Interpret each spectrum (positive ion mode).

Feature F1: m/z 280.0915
86.096 (144) "C5H12N+"
104.107 (727) "C5H14NO+ choline"
105.110 (20)
164.930 (14)
221.019 (999) "C5H11NaO6P+ (loss of C3H9N)"
222.022 (29)
280.092 (400) "precursor"
-> Best structure, with high confidence: Glycero-3-phosphocholine, C[N+](C)(C)CCOP(=O)([O-])OCC(O)CO (C8H20NO6P, [M+Na]+). Class: Glycerophospholipids. It comes off at 16 s.
Ranked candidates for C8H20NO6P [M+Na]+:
Glycero-3-phosphocholine, C[N+](C)(C)CCOP(=O)([O-])OCC(O)CO: 0.98
other: 0.02

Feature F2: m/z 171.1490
55.055 (118) "C4H7+"
56.965 (29)
72.045 (389) "C3H6NO+ (loss of C6H13N)"
72.081 (999) "C4H10N+ (loss of C5H9NO)"
83.049 (27)
83.086 (91) "C6H11+ (loss of C3H8N2O)"
84.960 (202)
88.953 (307)
89.071 (461) "C3H9N2O+ (loss of C6H10)"
89.940 (70)
97.008 (64)
98.096 (345) "C6H12N+ (loss of C3H7NO)"
100.076 (106) "C5H10NO+ (loss of C4H9N)"
100.112 (28)
106.963 (77)
107.950 (107)
111.044 (59)
112.039 (33)
125.961 (109)
126.091 (306) "C7H12NO+ (loss of C2H7N)"
129.934 (32)
130.966 (272)
143.118 (307) "C7H15N2O+ (loss of C2H4)"
147.945 (119)
147.969 (58)
148.018 (77)
148.977 (659)
171.149 (542) "precursor"
-> C9H19N2O+; most likely C9H18N2O as [M+H]+. No structure assigned. It comes off at 41 s.

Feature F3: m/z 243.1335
69.070 (70) "C5H9+"
70.065 (57) "C4H8N+"
81.034 (49)
83.060 (117)
84.044 (744) "C4H6NO+"
84.081 (26) "C5H10N+"
86.096 (999) "C5H12N+"
98.984 (27)
99.044 (80)
109.028 (23)
112.051 (81)
116.070 (27) "C5H10NO2+"
117.055 (57)
127.050 (228)
129.066 (337) "C5H9N2O2+"
129.102 (44)
132.102 (483) "C6H14NO2+"
141.066 (30)
169.134 (51) "C9H17N2O+ (loss of C2H2O3)"
197.128 (850) "C10H17N2O2+ (loss of CH2O2)"
198.132 (28)
200.984 (19)
214.071 (104)
214.108 (19)
224.093 (26)
225.123 (20) "C11H17N2O3+ (loss of H2O)"
226.107 (24)
243.134 (110) "precursor"
-> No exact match. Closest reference: Pyroglutamylvaline, CC(C)C(NC(=O)C1CCC(=O)N1)C(=O)O ([M+H]+ 229.1183), shifted by +14.0157 (+CH2). That gives C11H18N2O4 ([M+H]+). Treat the relationship as a lead only. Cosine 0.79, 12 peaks. It comes off at 32 s.

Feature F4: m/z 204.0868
60.045 (999) "C2H6NO+"
68.050 (72) "C4H6N+"
72.081 (387) "C4H10N+"
73.029 (138) "C3H5O2+"
84.045 (183) "C4H6NO+"
84.960 (125)
96.044 (289) "C5H6NO+"
97.028 (294) "C5H5O2+"
100.076 (148) "C5H10NO+"
109.029 (116) "C6H5O2+ (loss of C2H9NO3)"
112.039 (178) "C5H6NO2+ (loss of C3H8O3)"
114.055 (367) "C5H8NO2+ (loss of C3H6O3)"
116.071 (75) "C5H10NO2+ (loss of C3H4O3)"
126.055 (263) "C6H8NO2+ (loss of C2H6O3)"
127.040 (72) "C6H7O3+ (loss of C2H7NO2)"
132.102 (493) "C6H14NO2+ (loss of C2O3)"
139.983 (174)
143.118 (71)
144.066 (194) "C6H10NO3+ (loss of C2H4O2)"
144.102 (249)
146.060 (233)
158.081 (75) "C7H12NO3+ (loss of CH2O2)"
163.940 (140)
168.066 (153) "C8H10NO3+ (loss of 2 H2O)"
186.076 (130) "C8H12NO4+ (loss of H2O)"
186.112 (150)
188.071 (327)
204.087 (696) "precursor"
-> The ion is C8H14NO5+. It comes off at 52 s.

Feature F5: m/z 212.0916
57.034 (9) "C3H5O+"
69.034 (15) "C4H5O+"
70.065 (14) "C4H8N+"
80.050 (28) "C5H6N+"
85.028 (40) "C4H5O2+"
86.060 (12) "C4H8NO+"
89.060 (17) "C4H9O2+"
94.065 (20) "C6H8N+"
97.028 (12) "C5H5O2+"
108.044 (146) "C6H6NO+"
108.081 (73) "C7H10N+"
110.060 (11) "C6H8NO+"
116.071 (120) "C5H10NO2+ (loss of C5H4O2)"
118.065 (17) "C8H8N+ (loss of C2H6O4)"
120.081 (51) "C8H10N+ (loss of C2H4O4)"
122.060 (9) "C7H8NO+ (loss of C3H6O3)"
124.039 (12) "C6H6NO2+ (loss of C4H8O2)"
126.055 (22) "C6H8NO2+ (loss of C4H6O2)"
127.039 (16) "C6H7O3+ (loss of C4H7NO)"
136.076 (63) "C8H10NO+ (loss of C2H4O3)"
145.049 (22) "C6H9O4+ (loss of C4H5N)"
148.076 (30) "C9H10NO+ (loss of CH2O2 + H2O)"
164.071 (25) "C9H10NO2+ (loss of CH4O2)"
181.047 (16)
184.097 (10) "C9H14NO3+ (loss of CO)"
194.081 (39) "C10H12NO3+ (loss of H2O)"
195.123 (12)
212.092 (999) "precursor"
-> Level 4: C10H14NO4+. It comes off at 26 s.

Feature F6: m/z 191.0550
55.018 (258) "C3H3O+"
69.034 (177) "C4H5O+"
71.050 (98) "C4H7O+"
73.029 (255) "C3H5O2+"
81.034 (226) "C5H5O+"
83.013 (214) "C4H3O2+"
83.049 (65) "C5H7O+"
85.029 (168) "C4H5O2+"
87.044 (458) "C4H7O2+"
88.039 (98)
97.028 (999) "C5H5O2+ (loss of C2H6O4)"
99.044 (442) "C5H7O2+ (loss of C2H4O4)"
103.039 (83) "C4H7O3+ (loss of C3H4O3)"
105.055 (195) "C4H9O3+ (loss of C3H2O3)"
105.963 (82)
109.029 (103) "C6H5O2+ (loss of CH6O4)"
115.039 (284) "C5H7O3+ (loss of C2H4O3)"
116.071 (115)
116.966 (352)
127.039 (337) "C6H7O3+ (loss of CH2O2 + H2O)"
131.930 (69)
132.066 (68)
139.982 (480)
146.045 (222)
149.941 (294)
162.113 (103)
163.028 (212)
167.977 (990)
-> The ion is C7H11O6+. It comes off at 45 s.

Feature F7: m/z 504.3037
73.029 (644) "C3H5O2+"
80.059 (53)
87.044 (63) "C4H7O2+"
89.060 (999) "C4H9O2+"
100.950 (50)
133.086 (541) "C6H13O3+"
136.959 (67)
177.112 (91) "C8H17O4+"
258.301 (57)
309.835 (74)
-> C21H46NO12+; most likely C21H42O12 as [M+NH4]+. No structure assigned. Class: Carboxylic acids and derivatives. It comes off at 11 s.

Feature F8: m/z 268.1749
70.065 (23)
73.029 (999) "C3H5O2+"
74.032 (36)
87.044 (90) "C4H7O2+"
89.060 (741) "C4H9O2+"
90.063 (24)
104.107 (22)
107.070 (34)
107.955 (27)
133.086 (370) "C6H13O3+"
136.062 (51)
151.096 (37)
152.057 (280)
177.112 (25)
195.123 (96) "C8H19O5+ (loss of C3H7NO)"
201.152 (20)
206.081 (40)
207.085 (27)
239.149 (91) "C10H23O6+ (loss of CH3N)"
251.848 (27)
-> C11H26NO6+; most likely C11H22O6 as [M+NH4]+. No structure assigned. It comes off at 40 s.
Ranked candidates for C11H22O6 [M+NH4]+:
CCOCCOCCOCCOCCOC=O (in silico): 0.10
3-[2-[2-[2-(2-hydroxyethoxy)ethoxy]ethoxy]ethoxy]propanal, O=CCCOCCOCCOCCOCCO: 0.09
2-[2-[2-[2-(oxiran-2-ylmethoxy)ethoxy]ethoxy]ethoxy]ethanol, OCCOCCOCCOCCOCC1CO1: 0.04
other: 0.77

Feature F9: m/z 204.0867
57.034 (46) "C3H5O+"
60.045 (999) "C2H6NO+"
68.050 (59) "C4H6N+"
73.029 (252) "C3H5O2+"
84.045 (164) "C4H6NO+"
84.960 (155)
85.028 (116) "C4H5O2+"
96.045 (319) "C5H6NO+"
97.028 (283) "C5H5O2+"
99.044 (125) "C5H7O2+"
110.060 (51) "C6H8NO+ (loss of C2H6O4)"
114.055 (519) "C5H8NO2+ (loss of C3H6O3)"
117.055 (58) "C5H9O3+ (loss of C3H5NO2)"
126.055 (254) "C6H8NO2+ (loss of C2H6O3)"
127.039 (52) "C6H7O3+ (loss of C2H7NO2)"
128.071 (44) "C6H10NO2+ (loss of C2H4O3)"
128.951 (208)
135.945 (49)
138.055 (126) "C7H8NO2+ (loss of CH6O3)"
139.982 (181)
144.066 (120) "C6H10NO3+ (loss of C2H4O2)"
146.962 (146)
163.940 (319)
168.066 (124) "C8H10NO3+ (loss of 2 H2O)"
176.092 (56) "C7H14NO4+ (loss of CO)"
181.951 (228)
186.077 (241) "C8H12NO4+ (loss of H2O)"
204.087 (686) "precursor"
-> The ion is C8H14NO5+. It comes off at 9 s.

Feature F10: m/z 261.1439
56.050 (35)
69.070 (33)
72.081 (51) "C4H10N+"
83.060 (69) "C4H7N2+"
84.044 (479) "C4H6NO+"
86.096 (578) "C5H12N+"
102.055 (111) "C4H8NO2+"
104.071 (26)
116.070 (170) "C5H10NO2+"
129.066 (249) "C5H9N2O2+"
132.102 (432) "C6H14NO2+"
133.106 (22)
136.062 (145)
144.065 (40)
144.102 (57) "C7H14NO2+"
158.118 (59) "C8H16NO2+"
162.076 (47) "C6H12NO4+ (loss of C5H9NO)"
169.134 (26)
197.128 (999) "C10H17N2O2+ (loss of CH2O2 + H2O)"
198.132 (82)
212.092 (54) "C10H14NO4+ (loss of CH7NO)"
225.123 (59) "C11H17N2O3+ (loss of 2 H2O)"
230.102 (198) "C10H16NO5+ (loss of CH5N)"
234.133 (32)
242.150 (147)
243.133 (434) "C11H19N2O4+ (loss of H2O)"
244.117 (183) "C11H18NO5+ (loss of NH3)"
244.137 (27)
-> C11H21N2O5+; most likely C11H20N2O5 as [M+H]+. No structure assigned. It comes off at 33 s.
Ranked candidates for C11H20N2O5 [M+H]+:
glutamylisoleucine, CCC(C)C(NC(=O)C(N)CCC(=O)O)C(=O)O: 0.43
Glu-Leu, CC(C)CC(NC(=O)C(N)CCC(=O)O)C(=O)O: 0.03
gamma-Glu-Ile, CCC(C)C(NC(=O)CCC(N)C(=O)O)C(=O)O: 0.03
other: 0.51

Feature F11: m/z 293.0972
56.050 (12) "C3H6N+"
60.045 (15) "C2H6NO+"
74.060 (33) "C3H8NO+"
86.060 (68) "C4H8NO+"
88.039 (59) "C3H6NO2+"
102.055 (29) "C4H8NO2+"
114.055 (75) "C5H8NO2+"
132.065 (613) "C5H10NO3+"
160.060 (999) "C6H10NO4+"
161.064 (26)
247.092 (20) "C9H15N2O6+ (loss of CH2O2)"
274.128 (12)
293.097 (103) "precursor"
-> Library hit: EDTA; C10H16N2O8; [M+H]+; O=C(O)CN(CCN(CC(=O)O)CC(=O)O)CC(=O)O. Regioisomers cannot be ruled out by MS2. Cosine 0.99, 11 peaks. It comes off at 50 s.

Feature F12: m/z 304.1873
53.011 (28)
56.050 (27)
70.065 (45) "C4H8N+"
72.081 (877) "C4H10N+"
74.060 (212) "C3H8NO+"
84.081 (105) "C5H10N+"
84.960 (44)
86.097 (286) "C5H12N+"
115.038 (34)
115.076 (28)
116.070 (306) "C5H10NO2+"
127.050 (65) "C5H7N2O2+"
129.102 (37)
134.081 (915) "C5H12NO3+"
143.118 (999) "C7H15N2O+"
144.066 (61) "C6H10NO3+"
171.113 (261) "C8H15N2O2+"
203.140 (32)
215.139 (63) "C10H19N2O3+ (loss of C3H7NO2)"
258.880 (47)
286.129 (29)
286.175 (133)
-> C13H26N3O5+; most likely C13H25N3O5 as [M+H]+. No structure assigned. It comes off at 38 s.

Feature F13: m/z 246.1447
69.070 (196) "C5H9+"
72.081 (198) "C4H10N+"
86.096 (452) "C5H12N+"
87.055 (571) "C3H7N2O+"
98.024 (115) "C4H4NO2+"
102.055 (102) "C4H8NO2+"
110.024 (202) "C5H4NO2+"
113.108 (80) "C6H13N2+"
116.071 (94) "C5H10NO2+"
124.039 (93) "C6H6NO2+"
132.065 (298) "C5H10NO3+"
132.102 (199) "C6H14NO2+"
141.102 (611) "C7H13N2O+"
155.118 (119) "C8H15N2O+ (loss of C2H5NO3)"
160.061 (390) "C6H10NO4+ (loss of C4H10N2)"
166.086 (999) "C9H12NO2+ (loss of CH8N2O2)"
169.098 (89) "C8H13N2O2+ (loss of C2H7NO2)"
173.075 (94)
181.097 (289) "C9H13N2O2+ (loss of CH7NO2)"
182.101 (93)
183.113 (155) "C9H15N2O2+ (loss of CH5NO2)"
187.108 (635) "C8H15N2O3+ (loss of C2H5NO)"
200.139 (282) "C9H18N3O2+ (loss of CH2O2)"
212.092 (895)
214.107 (156)
228.088 (77)
228.124 (91)
229.118 (358) "C10H17N2O4+ (loss of NH3)"
-> C10H20N3O4+; most likely C10H19N3O4 as [M+H]+. No structure assigned. Class: Carboxylic acids and derivatives. It comes off at 30 s.
Ranked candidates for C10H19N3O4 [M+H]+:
Asparaginyl-Isoleucine, CCC(C)C(NC(=O)C(N)CC(N)=O)C(=O)O: 0.18
Asn-Leu, CC(C)CC(NC(=O)C(N)CC(N)=O)C(=O)O: 0.04
other: 0.78

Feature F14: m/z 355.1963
73.029 (959) "C3H5O2+"
87.044 (20)
89.060 (999) "C4H9O2+"
90.063 (20)
97.028 (20)
104.107 (26)
117.055 (27)
133.086 (509) "C6H13O3+"
145.049 (21)
177.112 (111) "C8H17O4+"
184.074 (28)
197.076 (95)
205.107 (18)
215.087 (105)
216.088 (21)
253.006 (22)
267.045 (173)
268.045 (33)
278.112 (33)
279.116 (30)
283.174 (29)
285.055 (27)
293.023 (65)
308.898 (20)
311.035 (155)
312.037 (21)
327.201 (30)
337.016 (26)
-> C15H31O9+; most likely C15H30O9 as [M+H]+. No structure assigned. Class: Carboxylic acids and derivatives. It comes off at 37 s.
Ranked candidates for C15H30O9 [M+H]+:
O=COCCOCCOCCOCCOCCOCCOCCO (in silico): 0.22
other: 0.78

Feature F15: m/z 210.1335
51.006 (19)
59.050 (40) "C3H7O+"
69.034 (28)
73.029 (51) "C3H5O2+"
80.948 (181)
84.960 (302)
87.044 (999) "C4H7O2+"
89.060 (135) "C4H9O2+"
103.039 (38)
107.070 (51) "C4H11O3+"
131.071 (33)
150.066 (42)
168.077 (97)
175.097 (482) "C8H15O4+ (loss of H2O + NH3)"
182.997 (58)
186.965 (97)
186.992 (33)
192.102 (36)
201.007 (95)
-> C8H20NO5+; most likely C8H16O5 as [M+NH4]+. No structure assigned. It comes off at 12 s.
Ranked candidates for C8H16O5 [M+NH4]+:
2-[2-[2-(2-hydroxyethoxy)ethoxy]ethoxy]acetaldehyde, O=CCOCCOCCOCCO: 0.18
2-(2-hydroxyethoxy)ethyl 4-hydroxybutanoate, O=C(CCCO)OCCOCCO: 0.13
other: 0.69

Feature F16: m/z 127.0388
53.039 (17)
56.965 (16)
69.034 (30)
71.049 (14)
81.034 (358) "C5H5O+ (loss of CH2O2)"
81.070 (20)
82.037 (11)
84.960 (136)
95.013 (28)
97.028 (16)
99.044 (14)
102.970 (30)
109.028 (999) "C6H5O2+ (loss of H2O)"
110.024 (29)
110.032 (38)
120.981 (15)
127.039 (135) "precursor"
-> The ion is C6H7O3+. It comes off at 25 s.

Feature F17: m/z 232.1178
57.034 (12)
68.050 (17) "C4H6N+"
69.034 (16)
81.034 (13)
86.097 (32) "C5H12N+"
96.044 (18) "C5H6NO+"
104.070 (11)
114.055 (12)
124.076 (16)
132.065 (167) "C5H10NO3+"
142.086 (12)
154.086 (16) "C8H12NO2+ (loss of C2H6O3)"
156.065 (19) "C7H10NO3+ (loss of C3H8O2)"
156.102 (23) "C8H14NO2+ (loss of C2H4O3)"
158.081 (90) "C7H12NO3+ (loss of C3H6O2)"
170.081 (11)
172.097 (24) "C8H14NO3+ (loss of C2H4O2)"
174.076 (393) "C7H12NO4+ (loss of C3H6O)"
175.080 (13)
182.081 (14)
184.097 (23) "C9H14NO3+ (loss of CH4O2)"
199.057 (56)
200.061 (14)
200.092 (409) "C9H14NO4+ (loss of CH4O)"
201.095 (20)
213.073 (16)
214.107 (206) "C10H16NO4+ (loss of H2O)"
232.118 (999) "precursor"
-> The ion is C10H18NO5+. It comes off at 25 s.

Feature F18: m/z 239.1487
73.029 (92) "C3H5O2+"
87.044 (35)
89.060 (999) "C4H9O2+"
90.063 (16)
107.070 (26)
133.086 (397) "C6H13O3+"
137.046 (24)
151.096 (33)
177.112 (33)
195.123 (115) "C8H19O5+ (loss of C2H4O)"
239.150 (54) "precursor"
-> The ion is C10H23O6+. Class: Organooxygen compounds. May be an in-source fragment. It comes off at 36 s.

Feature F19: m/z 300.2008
70.065 (60)
84.081 (15)
86.097 (13)
87.044 (66) "C4H7O2+"
88.047 (19)
89.060 (999) "C4H9O2+"
116.071 (19)
133.086 (585) "C6H13O3+"
137.003 (12)
176.071 (49)
177.112 (188)
178.085 (16)
184.073 (23)
195.123 (14)
203.989 (12)
206.081 (46)
237.121 (23)
239.150 (19)
256.117 (14)
283.175 (414) "C12H27O7+ (loss of NH3)"
284.177 (21)
-> Best structure, with high confidence: Hexaethylene glycol, OCCOCCOCCOCCOCCOCCO (C12H26O7, [M+NH4]+). Class: Organooxygen compounds. It comes off at 35 s.
Ranked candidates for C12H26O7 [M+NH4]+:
Hexaethylene glycol, OCCOCCOCCOCCOCCOCCO: 0.93
other: 0.07

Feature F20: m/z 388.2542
67.013 (15)
87.044 (40)
89.060 (999) "C4H9O2+"
133.086 (662) "C6H13O3+"
177.112 (167) "C8H17O4+"
275.134 (19)
327.201 (21)
370.753 (18)
371.229 (161) "C16H35O9+ (loss of NH3)"
-> Best structure, with high confidence: Octaethylene glycol, OCCOCCOCCOCCOCCOCCOCCOCCO (C16H34O9, [M+NH4]+). It comes off at 9 s.
Ranked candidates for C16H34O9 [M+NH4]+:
Octaethylene glycol, OCCOCCOCCOCCOCCOCCOCCOCCO: 0.90
other: 0.10

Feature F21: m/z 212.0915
56.050 (45) "C3H6N+"
57.034 (43) "C3H5O+"
80.050 (66) "C5H6N+"
82.945 (38)
83.085 (38)
84.960 (87)
85.029 (327) "C4H5O2+"
86.060 (44) "C4H8NO+"
88.076 (43) "C4H10NO+"
89.060 (449) "C4H9O2+"
94.065 (48) "C6H8N+"
97.028 (68) "C5H5O2+"
113.964 (46)
116.071 (999) "C5H10NO2+ (loss of C5H4O2)"
120.080 (50) "C8H10N+ (loss of C2H4O4)"
127.039 (46) "C6H7O3+ (loss of C4H7NO)"
132.002 (38)
133.086 (84)
135.080 (38)
136.076 (53) "C8H10NO+ (loss of C2H4O3)"
145.050 (165) "C6H9O4+ (loss of C4H5N)"
149.060 (56) "C9H9O2+ (loss of CH5NO2)"
167.152 (41)
184.097 (169) "C9H14NO3+ (loss of CO)"
193.931 (48)
194.081 (493) "C10H12NO3+ (loss of H2O)"
195.123 (253)
212.092 (355) "precursor"
-> The ion is C10H14NO4+. It comes off at 50 s.

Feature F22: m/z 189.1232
56.050 (59) "C3H6N+"
58.066 (34)
59.050 (17)
69.034 (15)
69.070 (14)
72.081 (14)
75.055 (69) "C2H7N2O+"
85.029 (38)
85.065 (25)
86.096 (999) "C5H12N+"
87.044 (51) "C4H7O2+"
87.100 (27)
95.013 (20)
97.028 (29)
102.055 (301) "C4H8NO2+ (loss of C4H9NO)"
111.044 (14)
116.071 (12)
127.039 (74)
132.065 (13)
132.102 (596) "C6H14NO2+ (loss of C2H3NO)"
133.106 (18)
139.039 (15)
143.081 (22)
143.118 (531) "C7H15N2O+ (loss of CH2O2)"
144.121 (22)
157.049 (13)
160.097 (12)
189.124 (30) "precursor"
-> C8H17N2O3+; most likely C8H16N2O3 as [M+H]+. No structure assigned. It comes off at 34 s.
Ranked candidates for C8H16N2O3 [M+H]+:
Gly-Ile, CCC(C)C(NC(=O)CN)C(=O)O: 0.14
Gly-Leu, CC(C)CC(NC(=O)CN)C(=O)O: 0.07
other: 0.79

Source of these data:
Source given for the study: environmental samples
MS platform: Q Exactive
Preparation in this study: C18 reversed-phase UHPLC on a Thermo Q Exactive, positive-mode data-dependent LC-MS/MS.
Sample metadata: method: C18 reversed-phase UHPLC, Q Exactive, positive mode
Study: EMP 500 Metabolomics
Tags: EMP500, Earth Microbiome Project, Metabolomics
